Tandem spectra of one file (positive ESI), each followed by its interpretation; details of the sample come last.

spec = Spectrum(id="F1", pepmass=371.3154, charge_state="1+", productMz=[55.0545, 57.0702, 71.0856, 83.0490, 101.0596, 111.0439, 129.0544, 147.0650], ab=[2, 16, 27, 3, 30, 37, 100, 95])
Putatively Di(2-ethylhexyl) adipate (C22H42O4, [M+H]+): CCCCC(CC)COC(=O)CCCCC(=O)OCC(CC)CCCC. Class: Fatty Acyls. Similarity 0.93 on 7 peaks. Elutes at 1623 s. Energy setting: 27.5.
Peak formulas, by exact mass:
55.0545 C4H7+
57.0702 C4H9+ (*CCCC)
71.0856 C5H11+
101.0596 C5H9O2+
111.0439 C6H7O2+
129.0544 C6H9O3+
147.0650 C6H11O4+

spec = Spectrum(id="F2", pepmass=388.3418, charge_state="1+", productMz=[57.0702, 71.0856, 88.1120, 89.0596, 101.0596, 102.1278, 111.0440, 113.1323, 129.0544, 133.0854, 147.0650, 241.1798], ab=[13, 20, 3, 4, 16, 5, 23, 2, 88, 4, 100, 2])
Ion formula C22H46NO4+; adduct and structure open. Class: Fatty Acyls. Elutes at 1613 s. Energy setting: 27.5.
Peak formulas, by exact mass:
57.0702 C4H9+
71.0856 C5H11+
101.0596 C5H9O2+
111.0440 C6H7O2+
129.0544 C6H9O3+
147.0650 C6H11O4+

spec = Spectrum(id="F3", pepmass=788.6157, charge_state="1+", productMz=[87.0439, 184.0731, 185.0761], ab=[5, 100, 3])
Lipid: PC 36:1 (C44H86NO8P, [M+H]+). Elutes at 1611 s. Energy setting: 27.5.
Peak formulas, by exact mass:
87.0439 C4H7O2+

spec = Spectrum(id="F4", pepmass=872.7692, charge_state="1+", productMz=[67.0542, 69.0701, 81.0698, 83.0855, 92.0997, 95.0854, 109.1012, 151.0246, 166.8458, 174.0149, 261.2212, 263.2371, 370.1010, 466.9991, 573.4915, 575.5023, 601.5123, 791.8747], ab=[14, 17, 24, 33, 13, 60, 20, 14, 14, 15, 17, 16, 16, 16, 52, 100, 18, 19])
Best ion formula, uncertain: C55H102NO6+. Elutes at 1615 s. Energy setting: 27.5.
Peak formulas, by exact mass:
67.0542 C5H7+
69.0701 C5H9+
81.0698 C6H9+
83.0855 C6H11+
95.0854 C7H11+
109.1012 C8H13+
174.0149 C6H6O6+•
261.2212 C18H29O+
263.2371 C18H31O+
575.5023 C37H67O4+

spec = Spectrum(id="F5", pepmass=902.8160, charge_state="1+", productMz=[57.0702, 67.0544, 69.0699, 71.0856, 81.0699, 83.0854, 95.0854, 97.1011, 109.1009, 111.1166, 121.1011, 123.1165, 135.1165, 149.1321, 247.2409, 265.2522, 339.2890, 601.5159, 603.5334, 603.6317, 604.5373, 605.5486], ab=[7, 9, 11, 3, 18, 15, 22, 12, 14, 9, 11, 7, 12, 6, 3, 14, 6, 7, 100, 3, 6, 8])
[M+NH4]+ of TG 54:3, C57H104O6 (rule-based lipid annotation). Elutes at 1618 s. Energy setting: 27.5.
Peak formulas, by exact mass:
57.0702 C4H9+
67.0544 C5H7+
69.0699 C5H9+
81.0699 C6H9+
83.0854 C6H11+
95.0854 C7H11+
97.1011 C7H13+
109.1009 C8H13+
111.1166 C8H15+
121.1011 C9H13+
123.1165 C9H15+
135.1165 C10H15+
149.1321 C11H17+
265.2522 C18H33O+
339.2890 C21H39O3+
601.5159 C39H69O4+
603.5334 C39H71O4+
605.5486 C39H73O4+

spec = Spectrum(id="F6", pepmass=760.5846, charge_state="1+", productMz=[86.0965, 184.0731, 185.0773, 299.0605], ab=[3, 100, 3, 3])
Lipid: PC 34:1 (C42H82NO8P, [M+H]+). Elutes at 1621 s. Energy setting: 27.5.

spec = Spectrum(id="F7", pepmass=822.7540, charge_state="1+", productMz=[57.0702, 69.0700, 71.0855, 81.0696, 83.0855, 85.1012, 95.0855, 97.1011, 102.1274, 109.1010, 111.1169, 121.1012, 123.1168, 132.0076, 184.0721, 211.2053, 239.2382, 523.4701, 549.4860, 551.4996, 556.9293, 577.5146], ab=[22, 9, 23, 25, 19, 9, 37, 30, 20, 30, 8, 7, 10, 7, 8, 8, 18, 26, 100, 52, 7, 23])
Ion formula C51H100NO6+; adduct and structure open. Class: Glycerolipids. Elutes at 1610 s. Energy setting: 27.5.
Peak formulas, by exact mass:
57.0702 C4H9+
69.0700 C5H9+
71.0855 C5H11+
81.0696 C6H9+
83.0855 C6H11+
85.1012 C6H13+
95.0855 C7H11+
97.1011 C7H13+
109.1010 C8H13+
111.1169 C8H15+
121.1012 C9H13+
123.1168 C9H15+
211.2053 C14H27O+
523.4701 C33H63O4+
549.4860 C35H65O4+

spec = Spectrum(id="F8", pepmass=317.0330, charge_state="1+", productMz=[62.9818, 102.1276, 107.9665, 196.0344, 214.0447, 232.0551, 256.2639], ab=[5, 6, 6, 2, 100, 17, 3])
Unknown. Elutes at 1607 s. Energy setting: 27.5.

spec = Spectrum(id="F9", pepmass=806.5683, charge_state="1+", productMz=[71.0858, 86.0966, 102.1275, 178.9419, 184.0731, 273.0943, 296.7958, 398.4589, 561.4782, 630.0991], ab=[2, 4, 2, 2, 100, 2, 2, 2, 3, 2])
Fragments are those of a phosphatidylcholine. Mass fits PC 38:6, C46H80NO8P, as [M+H]+. Elutes at 1619 s. Energy setting: 27.5.

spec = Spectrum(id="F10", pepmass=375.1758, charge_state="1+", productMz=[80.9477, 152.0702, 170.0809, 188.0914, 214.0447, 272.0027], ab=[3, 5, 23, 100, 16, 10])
Ion formula C16H27N2O8+; adduct and structure open. Elutes at 1607 s. Energy setting: 27.5.
Peak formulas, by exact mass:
152.0702 C8H10NO2+
170.0809 C8H12NO3+
188.0914 C8H14NO4+

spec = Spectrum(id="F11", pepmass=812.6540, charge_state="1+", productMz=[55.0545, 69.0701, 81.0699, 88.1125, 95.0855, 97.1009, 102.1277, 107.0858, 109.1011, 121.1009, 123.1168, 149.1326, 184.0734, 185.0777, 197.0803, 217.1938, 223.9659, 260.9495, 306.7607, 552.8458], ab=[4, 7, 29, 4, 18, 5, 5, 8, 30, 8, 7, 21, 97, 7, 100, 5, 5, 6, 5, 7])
Formula only (level 4): ion C47H91NO7P+; adduct uncertain. Elutes at 1620 s. Energy setting: 27.5.
Peak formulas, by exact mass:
55.0545 C4H7+
69.0701 C5H9+
81.0699 C6H9+
88.1125 C5H14N+
95.0855 C7H11+
97.1009 C7H13+
102.1277 C6H16N+
107.0858 C8H11+
109.1011 C8H13+
121.1009 C9H13+
123.1168 C9H15+
149.1326 C11H17+
197.0803 C10H13O4+
217.1938 C16H25+

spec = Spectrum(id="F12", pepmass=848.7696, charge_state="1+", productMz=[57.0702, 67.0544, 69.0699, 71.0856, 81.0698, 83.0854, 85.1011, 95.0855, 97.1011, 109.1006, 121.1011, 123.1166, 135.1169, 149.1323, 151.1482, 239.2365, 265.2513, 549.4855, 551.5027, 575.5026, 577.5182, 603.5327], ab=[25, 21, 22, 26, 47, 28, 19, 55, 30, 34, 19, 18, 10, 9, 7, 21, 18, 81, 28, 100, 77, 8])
Level 3: TG 50:2 | C53H98O6 | [M+NH4]+. Elutes at 1609 s. Energy setting: 27.5.
Peak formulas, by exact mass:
57.0702 C4H9+
67.0544 C5H7+
69.0699 C5H9+
71.0856 C5H11+
81.0698 C6H9+
83.0854 C6H11+
85.1011 C6H13+
95.0855 C7H11+
97.1011 C7H13+
109.1006 C8H13+
121.1011 C9H13+
123.1166 C9H15+
135.1169 C10H15+
149.1323 C11H17+
151.1482 C11H19+
239.2365 C16H31O+
265.2513 C18H33O+
549.4855 C35H65O4+
551.5027 C35H67O4+
575.5026 C37H67O4+
577.5182 C37H69O4+
603.5327 C39H71O4+

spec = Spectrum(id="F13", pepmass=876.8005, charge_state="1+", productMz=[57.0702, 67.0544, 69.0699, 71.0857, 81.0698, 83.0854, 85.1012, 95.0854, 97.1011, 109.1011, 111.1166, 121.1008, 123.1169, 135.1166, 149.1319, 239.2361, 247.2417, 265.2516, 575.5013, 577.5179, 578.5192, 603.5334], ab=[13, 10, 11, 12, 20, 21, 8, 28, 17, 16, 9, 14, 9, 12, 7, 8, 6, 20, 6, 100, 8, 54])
Lipid: TG 52:2 (C55H102O6, [M+NH4]+). Elutes at 1612 s. Energy setting: 27.5.
Peak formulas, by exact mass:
57.0702 C4H9+
67.0544 C5H7+
69.0699 C5H9+
71.0857 C5H11+
81.0698 C6H9+
83.0854 C6H11+
85.1012 C6H13+
95.0854 C7H11+
97.1011 C7H13+
109.1011 C8H13+
111.1166 C8H15+
121.1008 C9H13+
123.1169 C9H15+
135.1166 C10H15+
149.1319 C11H17+
239.2361 C16H31O+
247.2417 C18H31+
265.2516 C18H33O+
575.5013 C37H67O4+
577.5179 C37H69O4+
603.5334 C39H71O4+

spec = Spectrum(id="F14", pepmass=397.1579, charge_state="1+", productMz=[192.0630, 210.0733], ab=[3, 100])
Ion formula C16H26N2NaO8+; adduct and structure open. Elutes at 1622 s. Energy setting: 27.5.
Peak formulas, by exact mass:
210.0733 C8H13NNaO4+

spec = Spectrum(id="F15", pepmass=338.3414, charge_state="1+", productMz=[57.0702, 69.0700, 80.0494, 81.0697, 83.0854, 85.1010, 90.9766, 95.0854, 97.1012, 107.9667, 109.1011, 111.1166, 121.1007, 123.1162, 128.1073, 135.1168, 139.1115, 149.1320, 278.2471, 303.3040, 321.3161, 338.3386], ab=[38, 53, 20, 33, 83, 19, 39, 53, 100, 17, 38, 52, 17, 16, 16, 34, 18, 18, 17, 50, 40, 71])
[M+H]+ of C22H43NO. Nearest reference: FA 22:1 amide; the fit is partial. Compound class: fatty acid amide. Elutes at 1622 s. Energy setting: 27.5.
Peak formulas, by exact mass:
57.0702 C4H9+
69.0700 C5H9+
81.0697 C6H9+
83.0854 C6H11+
85.1010 C6H13+
95.0854 C7H11+
97.1012 C7H13+
109.1011 C8H13+
111.1166 C8H15+
121.1007 C9H13+
123.1162 C9H15+
128.1073 C7H14NO+
135.1168 C10H15+
139.1115 C9H15O+
149.1320 C11H17+
303.3040 C22H39+ (H2O + NH3 lost)
338.3386 C22H44NO+ precursor

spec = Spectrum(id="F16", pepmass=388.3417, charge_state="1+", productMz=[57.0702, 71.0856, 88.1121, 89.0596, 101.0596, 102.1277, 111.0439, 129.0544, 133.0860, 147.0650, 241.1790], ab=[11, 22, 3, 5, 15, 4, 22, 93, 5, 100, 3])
Ion formula C22H46NO4+; adduct and structure open. Class: Fatty Acyls. Elutes at 1624 s. Energy setting: 27.5.
Peak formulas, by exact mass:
57.0702 C4H9+
71.0856 C5H11+
101.0596 C5H9O2+
111.0439 C6H7O2+
129.0544 C6H9O3+
147.0650 C6H11O4+

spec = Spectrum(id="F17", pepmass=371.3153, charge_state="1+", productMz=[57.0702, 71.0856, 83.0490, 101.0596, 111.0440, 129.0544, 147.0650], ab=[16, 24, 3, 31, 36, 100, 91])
Di(2-ethylhexyl) adipate, C22H42O4, [M+H]+, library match (level 2). SMILES CCCCC(CC)COC(=O)CCCCC(=O)OCC(CC)CCCC. Class: Lipids and lipid-like molecules > Fatty Acyls. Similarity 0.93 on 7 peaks. Elutes at 1613 s. Energy setting: 27.5.
Peak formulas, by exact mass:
57.0702 C4H9+ (*CCCC)
71.0856 C5H11+
101.0596 C5H9O2+
111.0440 C6H7O2+
129.0544 C6H9O3+
147.0650 C6H11O4+

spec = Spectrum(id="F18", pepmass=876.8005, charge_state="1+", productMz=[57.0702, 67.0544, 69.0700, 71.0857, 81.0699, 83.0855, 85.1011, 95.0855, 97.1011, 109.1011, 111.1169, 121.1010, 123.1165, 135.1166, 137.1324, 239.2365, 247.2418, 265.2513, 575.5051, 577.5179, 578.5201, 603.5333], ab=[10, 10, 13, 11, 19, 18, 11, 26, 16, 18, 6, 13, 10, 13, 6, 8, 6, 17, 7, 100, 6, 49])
triacylglycerol; TG 52:2; C55H102O6; [M+NH4]+. Elutes at 1623 s. Energy setting: 27.5.
Peak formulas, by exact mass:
57.0702 C4H9+
67.0544 C5H7+
69.0700 C5H9+
71.0857 C5H11+
81.0699 C6H9+
83.0855 C6H11+
85.1011 C6H13+
95.0855 C7H11+
97.1011 C7H13+
109.1011 C8H13+
111.1169 C8H15+
121.1010 C9H13+
123.1165 C9H15+
135.1166 C10H15+
137.1324 C10H17+
239.2365 C16H31O+
247.2418 C18H31+
265.2513 C18H33O+
577.5179 C37H69O4+
603.5333 C39H71O4+

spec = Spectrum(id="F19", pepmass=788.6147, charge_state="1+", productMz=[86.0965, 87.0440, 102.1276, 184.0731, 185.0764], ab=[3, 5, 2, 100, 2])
PC 36:1, C44H86NO8P, [M+H]+; phosphatidylcholine by its class-specific fragments. Only the total of carbons and double bonds is known. Elutes at 1627 s. Energy setting: 27.5.
Peak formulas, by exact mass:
87.0440 C4H7O2+

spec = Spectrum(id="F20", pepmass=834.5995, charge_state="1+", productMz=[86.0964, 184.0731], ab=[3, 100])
Lipid: PC 40:6 (C48H84NO8P, [M+H]+). Elutes at 1618 s. Energy setting: 27.5.

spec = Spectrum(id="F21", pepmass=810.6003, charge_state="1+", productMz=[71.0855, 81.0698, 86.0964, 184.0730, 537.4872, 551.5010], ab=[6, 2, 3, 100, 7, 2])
Fragments are those of a phosphatidylcholine. Mass fits PC 38:4, C46H84NO8P, as [M+H]+. Only the total of carbons and double bonds is known. Elutes at 1618 s. Energy setting: 27.5.
Peak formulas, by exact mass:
71.0855 C5H11+
537.4872 C34H65O4+

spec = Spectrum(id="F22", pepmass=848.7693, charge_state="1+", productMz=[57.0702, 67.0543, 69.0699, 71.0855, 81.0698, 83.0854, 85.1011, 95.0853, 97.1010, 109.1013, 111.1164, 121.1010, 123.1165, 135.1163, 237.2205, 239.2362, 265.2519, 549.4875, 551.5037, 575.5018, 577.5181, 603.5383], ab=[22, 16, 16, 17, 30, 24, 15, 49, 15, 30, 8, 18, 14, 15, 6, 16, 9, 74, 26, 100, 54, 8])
Level 3: TG 50:2 | C53H98O6 | [M+NH4]+. Elutes at 1619 s. Energy setting: 27.5.
Peak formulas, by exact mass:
57.0702 C4H9+
67.0543 C5H7+
69.0699 C5H9+
71.0855 C5H11+
81.0698 C6H9+
83.0854 C6H11+
85.1011 C6H13+
95.0853 C7H11+
97.1010 C7H13+
109.1013 C8H13+
111.1164 C8H15+
121.1010 C9H13+
123.1165 C9H15+
135.1163 C10H15+
237.2205 C16H29O+
239.2362 C16H31O+
265.2519 C18H33O+
549.4875 C35H65O4+
551.5037 C35H67O4+
575.5018 C37H67O4+
577.5181 C37H69O4+

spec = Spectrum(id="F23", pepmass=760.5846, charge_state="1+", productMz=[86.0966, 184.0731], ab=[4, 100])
phosphatidylcholine; PC 34:1; C42H82NO8P; [M+H]+. Elutes at 1607 s. Energy setting: 27.5.
Peak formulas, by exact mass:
86.0966 C5H12N+

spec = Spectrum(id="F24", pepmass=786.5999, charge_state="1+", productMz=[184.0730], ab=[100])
phosphatidylcholine; PC 36:2; C44H84NO8P; [M+H]+. Elutes at 1615 s. Energy setting: 27.5.

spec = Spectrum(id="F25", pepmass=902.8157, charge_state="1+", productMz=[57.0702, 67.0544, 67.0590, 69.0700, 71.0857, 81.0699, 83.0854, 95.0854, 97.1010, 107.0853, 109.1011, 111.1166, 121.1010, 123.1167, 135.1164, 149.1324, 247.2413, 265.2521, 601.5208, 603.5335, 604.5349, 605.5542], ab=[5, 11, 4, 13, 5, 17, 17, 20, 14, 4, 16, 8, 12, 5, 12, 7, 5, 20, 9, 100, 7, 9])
[M+NH4]+ of TG 54:3, C57H104O6 (rule-based lipid annotation). Only the total of carbons and double bonds is known. Elutes at 1608 s. Energy setting: 27.5.
Peak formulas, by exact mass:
57.0702 C4H9+
67.0544 C5H7+
69.0700 C5H9+
71.0857 C5H11+
81.0699 C6H9+
83.0854 C6H11+
95.0854 C7H11+
97.1010 C7H13+
107.0853 C8H11+
109.1011 C8H13+
111.1166 C8H15+
121.1010 C9H13+
123.1167 C9H15+
135.1164 C10H15+
149.1324 C11H17+
247.2413 C18H31+
265.2521 C18H33O+
603.5335 C39H71O4+

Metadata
MS platform: Thermo Q Exactive Orbitrap
Sample metadata: method: positive mode; run type: pooled QC; sample source: Heart; material: Heart; treatment: Control Diet; chromatography: Reversed phase; Imtakt Cadenza CD-C18 (150 x 2.1mm, 3um)
Title: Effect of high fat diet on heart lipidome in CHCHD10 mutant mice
